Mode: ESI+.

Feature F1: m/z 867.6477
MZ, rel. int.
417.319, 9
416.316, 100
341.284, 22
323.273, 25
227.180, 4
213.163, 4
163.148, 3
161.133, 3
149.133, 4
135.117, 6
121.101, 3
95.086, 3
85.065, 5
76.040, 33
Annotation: Composition C52H87N2O8+; not identified further. Likely class: Steroids and steroid derivatives. Elutes at 254 s.
Annotated peaks: 76.040: C2H6NO2+ | 85.065: C5H9O+ | 135.117: C10H15+ | 149.133: C11H17+ | 213.163: C16H21+ | 323.273: C24H35+ | 341.284: C24H37O+ | 416.316: C26H42NO3+

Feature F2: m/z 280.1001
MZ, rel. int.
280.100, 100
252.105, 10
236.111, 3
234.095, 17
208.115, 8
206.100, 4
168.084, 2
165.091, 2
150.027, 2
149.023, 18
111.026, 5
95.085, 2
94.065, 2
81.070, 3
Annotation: Composition C14H18NO3S+; not identified further. Elutes at 265 s.
Annotated peaks: 81.070: C6H9+ (loss of C8H9NO3S) | 94.065: C6H8N+ (loss of C8H10O3S) | 95.085: C7H11+ (loss of C7H7NO3S) | 111.026: C6H7S+ (loss of C8H11NO3) | 149.023: C8H5O3+ (loss of C6H13NS) | 165.091: C10H13O2+ (loss of C4H5NOS) | 168.084: C9H14NS+ (loss of C5H4O3) | 206.100: C12H16NS+ (loss of C2H2O3) | 208.115: C12H18NS+ (loss of C2O3) | 234.095: C13H16NOS+ (loss of CH2O2) | 236.111: C13H18NOS+ (loss of CO2) | 252.105: C13H18NO2S+ (loss of CO) | 280.100: C14H18NO3S+ precursor

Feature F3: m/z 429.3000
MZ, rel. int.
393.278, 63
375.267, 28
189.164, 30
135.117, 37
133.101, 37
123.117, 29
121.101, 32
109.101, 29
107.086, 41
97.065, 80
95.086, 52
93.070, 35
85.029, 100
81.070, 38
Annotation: Composition C27H41O4+; not identified further. Likely class: Steroids and steroid derivatives. Elutes at 271 s.
Annotated peaks: 81.070: C6H9+ | 85.029: C4H5O2+ | 93.070: C7H9+ | 95.086: C7H11+ | 97.065: C6H9O+ | 107.086: C8H11+ | 109.101: C8H13+ | 121.101: C9H13+ | 123.117: C9H15+ | 133.101: C10H13+ | 135.117: C10H15+ | 189.164: C14H21+ | 375.267: C27H35O+ (loss of 3 H2O) | 393.278: C27H37O2+ (loss of 2 H2O)

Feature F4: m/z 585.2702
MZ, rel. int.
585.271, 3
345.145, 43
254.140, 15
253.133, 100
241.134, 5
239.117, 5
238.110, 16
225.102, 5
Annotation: Likely formula C33H36N4O6 ([M+H]+, ion C33H37N4O6+). Likely class: Tetrapyrroles and derivatives. Elutes at 290 s.
Ranked candidates for C33H36N4O6 [M+H]+: C=CC1=C(C)C(=Cc2[nH]c(Cc3[nH]c(C=C4NC(=O)C(C)=C4CCC(=O)O)c(CCC(=O)O)c3C)c(C)c2C=C)NC1=O (7%) | C=CC1=C(C)C(=O)NC1=Cc1[nH]c(Cc2[nH]c(C=C3NC(=O)C(C)=C3CCC(=O)O)c(CCC(=O)O)c2C)c(C)c1C=C (6%) | C=CC1=C(C)C(=O)NC1=Cc1[nH]c(Cc2[nH]c(C=C3NC(=O)C(C)=C3CCC(=O)O)c(CCC(=O)O)c2C)c(C=C)c1C (5%) | other (82%)
Annotated peaks: 225.102: C14H13N2O+ | 238.110: C15H14N2O+• | 239.117: C15H15N2O+ | 241.134: C15H17N2O+ | 253.133: C16H17N2O+ | 345.145: C18H21N2O5+ | 585.271: C33H37N4O6+ precursor

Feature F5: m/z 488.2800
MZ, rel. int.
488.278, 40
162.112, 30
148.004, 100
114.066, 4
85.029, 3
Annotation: Composition C26H43NNaO4S+; not identified further. This ion alone may not settle the call. Elutes at 288 s.
Annotated peaks: 162.112: C7H16NO3+ | 488.278: C26H43NNaO4S+ precursor

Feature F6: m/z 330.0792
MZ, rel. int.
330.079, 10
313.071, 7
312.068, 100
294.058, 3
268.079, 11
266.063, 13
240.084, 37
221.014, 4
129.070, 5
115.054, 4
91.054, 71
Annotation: Likely formula C17H15NO4S ([M+H]+, ion C17H16NO4S+). Elutes at 276 s.
Annotated peaks: 91.054: C7H7+ | 129.070: C10H9+ | 240.084: C15H14NS+ (loss of C2H2O4) | 266.063: C16H12NOS+ (loss of CH2O2 + H2O) | 268.079: C16H14NOS+ (loss of CH2O3) | 312.068: C17H14NO3S+ (loss of H2O) | 330.079: C17H16NO4S+ precursor

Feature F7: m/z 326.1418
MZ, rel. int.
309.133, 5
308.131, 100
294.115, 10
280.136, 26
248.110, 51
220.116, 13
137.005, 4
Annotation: Likely formula C16H23NO4S ([M+H]+, ion C16H24NO4S+). Elutes at 295 s.
Annotated peaks: 220.116: C13H18NS+ (loss of C3H6O4) | 248.110: C14H18NOS+ (loss of C2H6O3) | 280.136: C15H22NO2S+ (loss of CH2O2) | 294.115: C15H20NO3S+ (loss of CH4O) | 308.131: C16H22NO3S+ (loss of H2O)

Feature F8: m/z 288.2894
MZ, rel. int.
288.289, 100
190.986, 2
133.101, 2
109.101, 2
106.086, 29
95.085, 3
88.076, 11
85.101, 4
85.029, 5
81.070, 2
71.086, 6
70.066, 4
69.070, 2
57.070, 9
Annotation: Composition C17H38NO2+; not identified further. Elutes at 270 s.
Annotated peaks: 57.070: C4H9+ | 69.070: C5H9+ | 71.086: C5H11+ | 81.070: C6H9+ | 85.101: C6H13+ | 95.085: C7H11+ (loss of C10H27NO2) | 109.101: C8H13+ (loss of C9H25NO2) | 288.289: C17H38NO2+ precursor

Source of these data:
Organism or sample type: Homo sapiens
Mass spectrometer: Q Exactive
Study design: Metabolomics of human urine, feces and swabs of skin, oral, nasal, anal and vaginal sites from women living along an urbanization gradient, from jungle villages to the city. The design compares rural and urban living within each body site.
Clinical group: healthy
Material: urine
Method: C18 positive ESI, Q Exactive
Extract: methanol
Dataset: Amerindians UrbanizationGradient
MassIVE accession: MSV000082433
